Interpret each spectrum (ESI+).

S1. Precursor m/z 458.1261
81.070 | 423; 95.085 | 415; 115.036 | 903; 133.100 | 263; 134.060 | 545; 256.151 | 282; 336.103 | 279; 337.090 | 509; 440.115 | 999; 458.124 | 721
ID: Ion formula probably C17H25NNaO12+. Another ion of the same compound would help confirm this. Retention 8.6 min.
Peak formulas, by exact mass: 81.070: C6H9+ | 95.085: C7H11+ | 115.036: C3H8NaO3+ | 133.100: C10H13+ | 134.060: C8H8NO+ | 440.115: C17H23NNaO11+ loss of H2O | 458.124: precursor

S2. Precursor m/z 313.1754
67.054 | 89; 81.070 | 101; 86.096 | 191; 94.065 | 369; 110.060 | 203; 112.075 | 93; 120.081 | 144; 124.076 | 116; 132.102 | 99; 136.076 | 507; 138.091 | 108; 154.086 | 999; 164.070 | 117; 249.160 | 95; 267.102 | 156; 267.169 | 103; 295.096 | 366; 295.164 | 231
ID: Formula only (level 4): C15H24N2O5, [M+H]+. Retention 4.6 min.
Peak formulas, by exact mass: 67.054: C5H7+ | 81.070: C6H9+ | 86.096: C5H12N+ | 94.065: C6H8N+ | 110.060: C6H8NO+ | 112.075: C6H10NO+ | 120.081: C8H10N+ | 124.076: C7H10NO+ | 132.102: C6H14NO2+ | 136.076: C8H10NO+ | 138.091: C8H12NO+ | 154.086: C8H12NO2+ | 164.070: C9H10NO2+ | 249.160: C14H21N2O2+ loss of CH2O2 + H2O | 267.169: C14H23N2O3+ loss of CH2O2 | 295.164: C15H23N2O4+ loss of H2O

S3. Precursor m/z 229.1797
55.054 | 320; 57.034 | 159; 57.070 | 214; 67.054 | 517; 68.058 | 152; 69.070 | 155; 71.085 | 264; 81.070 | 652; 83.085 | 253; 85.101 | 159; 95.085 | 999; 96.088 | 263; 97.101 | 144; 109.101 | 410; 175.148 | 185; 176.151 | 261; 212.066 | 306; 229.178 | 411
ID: Composition C13H25O3+; not identified further. Another ion of the same compound would help confirm this. Retention 5.9 min.
Peak formulas, by exact mass: 55.054: C4H7+ | 57.034: C3H5O+ | 57.070: C4H9+ | 67.054: C5H7+ | 69.070: C5H9+ | 71.085: C5H11+ | 81.070: C6H9+ | 83.085: C6H11+ | 85.101: C6H13+ | 95.085: C7H11+ | 97.101: C7H13+ | 109.101: C8H13+ | 175.148: C13H19+ loss of 3 H2O | 229.178: precursor

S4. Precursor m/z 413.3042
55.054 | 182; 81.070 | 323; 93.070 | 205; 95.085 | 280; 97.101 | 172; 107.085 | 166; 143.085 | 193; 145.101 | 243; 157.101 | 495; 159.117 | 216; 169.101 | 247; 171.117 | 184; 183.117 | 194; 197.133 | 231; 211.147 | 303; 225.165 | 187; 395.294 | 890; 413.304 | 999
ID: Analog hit: 9-acetyl-17-hydroxy-10,14-dimethyl-20-oxahexacyclo[11.9.0.0<2,10>.0<4,9>.0<14, 19>.0<19,21>]docosane | CC(=O)C12CCCCC1CC1C3CC4OC45CC(O)CCC5(C)C3CCC12C | [M+H]+ | delta +26.0157 | +C2H2. So [M+H]+ of C27H40O3. Treat the relationship as a lead only. Retention 6.3 min.
Peak formulas, by exact mass: 81.070: C6H9+ | 93.070: C7H9+ | 95.085: C7H11+ | 107.085: C8H11+ | 143.085: C11H11+ | 145.101: C11H13+ | 157.101: C12H13+ | 159.117: C12H15+ | 169.101: C13H13+ | 171.117: C13H15+ | 183.117: C14H15+ | 197.133: C15H17+ | 211.147: C16H19+ | 395.294: C27H39O2+ loss of H2O | 413.304: precursor

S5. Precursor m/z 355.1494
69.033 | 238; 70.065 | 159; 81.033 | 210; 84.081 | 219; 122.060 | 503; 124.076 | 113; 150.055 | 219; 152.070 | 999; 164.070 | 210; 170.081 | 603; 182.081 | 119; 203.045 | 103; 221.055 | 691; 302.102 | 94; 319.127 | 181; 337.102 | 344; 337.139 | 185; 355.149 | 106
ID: Ion formula probably C16H23N2O7+. Retention 3.0 min.
Peak formulas, by exact mass: 69.033: C4H5O+ | 70.065: C4H8N+ | 81.033: C5H5O+ | 84.081: C5H10N+ | 122.060: C7H8NO+ | 124.076: C7H10NO+ | 150.055: C8H8NO2+ | 152.070: C8H10NO2+ | 164.070: C9H10NO2+ | 170.081: C8H12NO3+ | 182.081: C9H12NO3+ | 221.055: C10H9N2O4+ | 302.102: C16H16NO5+ loss of 2 H2O + NH3 | 319.127: C16H19N2O5+ loss of 2 H2O | 337.139: C16H21N2O6+ loss of H2O | 355.149: precursor

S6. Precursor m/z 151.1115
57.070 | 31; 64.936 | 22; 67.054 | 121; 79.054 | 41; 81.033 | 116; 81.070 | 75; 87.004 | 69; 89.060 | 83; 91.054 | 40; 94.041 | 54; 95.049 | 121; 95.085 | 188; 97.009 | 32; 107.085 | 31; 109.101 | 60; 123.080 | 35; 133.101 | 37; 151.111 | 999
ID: Composition C10H15O+; not identified further. Retention 6.4 min.
Peak formulas, by exact mass: 57.070: C4H9+ loss of C6H6O | 67.054: C5H7+ loss of C5H8O | 79.054: C6H7+ loss of C4H8O | 81.033: C5H5O+ loss of C5H10 | 81.070: C6H9+ loss of C4H6O | 91.054: C7H7+ loss of C3H8O | 94.041: C6H6O+• | 95.049: C6H7O+ loss of C4H8 | 95.085: C7H11+ loss of C3H4O | 107.085: C8H11+ loss of C2H4O | 109.101: C8H13+ loss of C2H2O | 123.080: C8H11O+ loss of C2H4 | 133.101: C10H13+ loss of H2O | 151.111: precursor

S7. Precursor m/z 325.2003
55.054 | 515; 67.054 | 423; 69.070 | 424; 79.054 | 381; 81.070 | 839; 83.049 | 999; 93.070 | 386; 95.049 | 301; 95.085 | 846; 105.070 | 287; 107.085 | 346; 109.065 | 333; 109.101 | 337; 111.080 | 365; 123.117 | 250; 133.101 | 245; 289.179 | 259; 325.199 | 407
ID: Composition C18H29O5+; not identified further. Retention 5.2 min.
Peak formulas, by exact mass: 55.054: C4H7+ | 67.054: C5H7+ | 69.070: C5H9+ | 79.054: C6H7+ | 81.070: C6H9+ | 83.049: C5H7O+ | 93.070: C7H9+ | 95.049: C6H7O+ | 95.085: C7H11+ | 105.070: C8H9+ | 107.085: C8H11+ | 109.065: C7H9O+ | 109.101: C8H13+ | 111.080: C7H11O+ | 123.117: C9H15+ | 133.101: C10H13+ | 289.179: C18H25O3+ loss of 2 H2O | 325.199: precursor

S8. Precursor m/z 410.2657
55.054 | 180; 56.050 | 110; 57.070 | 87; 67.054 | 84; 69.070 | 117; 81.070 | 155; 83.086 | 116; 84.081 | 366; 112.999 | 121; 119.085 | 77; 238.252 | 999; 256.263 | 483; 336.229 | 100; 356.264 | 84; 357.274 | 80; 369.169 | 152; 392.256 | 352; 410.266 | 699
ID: Ion formula probably C19H41NO6P+. Retention 7.0 min.
Peak formulas, by exact mass: 55.054: C4H7+ | 56.050: C3H6N+ | 57.070: C4H9+ | 67.054: C5H7+ | 69.070: C5H9+ | 81.070: C6H9+ | 83.086: C6H11+ | 84.081: C5H10N+ | 112.999: CH6O4P+ | 119.085: C9H11+ | 238.252: C16H32N+ | 256.263: C16H34NO+ | 336.229: C16H35NO4P+ loss of C3H6O2 | 392.256: C19H39NO5P+ loss of H2O | 410.266: precursor

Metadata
Species: Mus musculus
Mass spectrometer: Q Exactive
Preparation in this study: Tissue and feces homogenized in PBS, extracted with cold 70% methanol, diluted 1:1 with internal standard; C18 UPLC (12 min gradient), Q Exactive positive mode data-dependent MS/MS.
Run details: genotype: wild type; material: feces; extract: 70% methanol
Title: BAAT knockout mouse metabolome
MassIVE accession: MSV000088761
